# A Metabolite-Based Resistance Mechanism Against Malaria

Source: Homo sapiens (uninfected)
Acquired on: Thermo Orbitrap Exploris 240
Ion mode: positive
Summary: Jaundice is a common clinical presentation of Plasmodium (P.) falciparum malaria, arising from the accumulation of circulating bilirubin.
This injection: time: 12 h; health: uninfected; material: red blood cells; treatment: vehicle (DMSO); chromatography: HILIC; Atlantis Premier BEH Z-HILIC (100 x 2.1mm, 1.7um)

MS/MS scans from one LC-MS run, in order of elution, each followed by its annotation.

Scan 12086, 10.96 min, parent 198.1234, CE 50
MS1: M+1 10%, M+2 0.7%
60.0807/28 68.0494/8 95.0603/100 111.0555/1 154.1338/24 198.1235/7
The ion is C9H16N3O2+. Class: Carboxylic acids and derivatives. Confidence 1.00.
Peak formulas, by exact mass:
  198.1235: precursor
  154.1338: C8H16N3+ (loss of CO2)
  95.0603: C5H7N2+ (loss of C4H9NO2)
  68.0494: C4H6N+ (loss of C5H10N2O2)
  60.0807: C3H10N+ (loss of C6H6N2O2)

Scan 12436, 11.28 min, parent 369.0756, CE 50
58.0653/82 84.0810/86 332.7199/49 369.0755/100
Likely formula C10H22N2O7S2 ([M+Na]+, ion C10H22N2NaO7S2+). Another ion of the same compound would help confirm this. Confidence 0.91.
Peak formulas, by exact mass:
  369.0755: precursor
  84.0810: C5H10N+
  58.0653: C3H8N+

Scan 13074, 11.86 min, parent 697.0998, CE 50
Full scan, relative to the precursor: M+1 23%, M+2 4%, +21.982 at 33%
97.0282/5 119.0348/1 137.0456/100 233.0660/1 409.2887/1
The ion is C20H27N8O16P2+. Class: Purine nucleotides. Confidence 0.99.
Peak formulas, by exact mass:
  137.0456: C5H5N4O+
  97.0282: C5H5O2+
Chance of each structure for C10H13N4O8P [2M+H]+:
  Inosine-5'-monophosphate, O=c1nc[nH]c2c1ncn2C1OC(COP(=O)(O)O)C(O)C1O: 0.30
  not listed: 0.70

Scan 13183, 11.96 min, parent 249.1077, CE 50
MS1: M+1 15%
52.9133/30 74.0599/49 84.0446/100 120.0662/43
Likely formula C9H16N2O6 ([M+H]+, ion C9H17N2O6+). Class: Carboxylic acids and derivatives. Confidence 0.97.
Peak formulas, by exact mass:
  120.0662: C4H10NO3+ (loss of C5H7NO3)
  84.0446: C4H6NO+ (loss of C5H11NO5)
  74.0599: C3H8NO+ (loss of C6H9NO5)
Chance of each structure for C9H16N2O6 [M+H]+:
  gamma-glutamylthreonine, CC(O)C(NC(=O)CCC(N)C(=O)O)C(=O)O: 0.10
  Glu-Thr, CC(O)C(NC(=O)C(N)CCC(=O)O)C(=O)O: 0.07
  not listed: 0.83

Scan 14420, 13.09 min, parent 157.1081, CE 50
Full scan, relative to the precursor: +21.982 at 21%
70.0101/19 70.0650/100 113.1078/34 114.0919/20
Likely formula C6H12N4O ([M+H]+, ion C6H13N4O+). Confidence 0.90.
Peak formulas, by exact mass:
  70.0650: C4H8N+ (loss of C2H5N3O)

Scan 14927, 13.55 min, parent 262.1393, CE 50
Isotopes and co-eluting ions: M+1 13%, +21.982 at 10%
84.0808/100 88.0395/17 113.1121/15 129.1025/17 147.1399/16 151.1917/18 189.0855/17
Likely formula C10H19N3O5 ([M+H]+, ion C10H20N3O5+). Class: Carboxylic acids and derivatives. Confidence 0.95.
Peak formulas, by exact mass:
  129.1025: C6H13N2O+ (loss of C4H7NO4)
  88.0395: C3H6NO2+ (loss of C7H14N2O3)
  84.0808: C5H10N+ (loss of C5H10N2O5)
Chance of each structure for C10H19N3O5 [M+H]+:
  Alpha-Aspartyl-lysine, NCCCCC(NC(=O)C(N)CC(=O)O)C(=O)O: 0.13
  not listed: 0.87

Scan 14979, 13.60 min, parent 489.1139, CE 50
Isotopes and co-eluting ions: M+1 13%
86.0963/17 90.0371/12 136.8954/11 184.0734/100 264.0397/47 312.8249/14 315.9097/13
The ion is C14H27N4O11P2+. Class: Pyrimidine nucleotides. Confidence 0.96.
Peak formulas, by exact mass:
  184.0734: C5H15NO4P+
  86.0963: C5H12N+
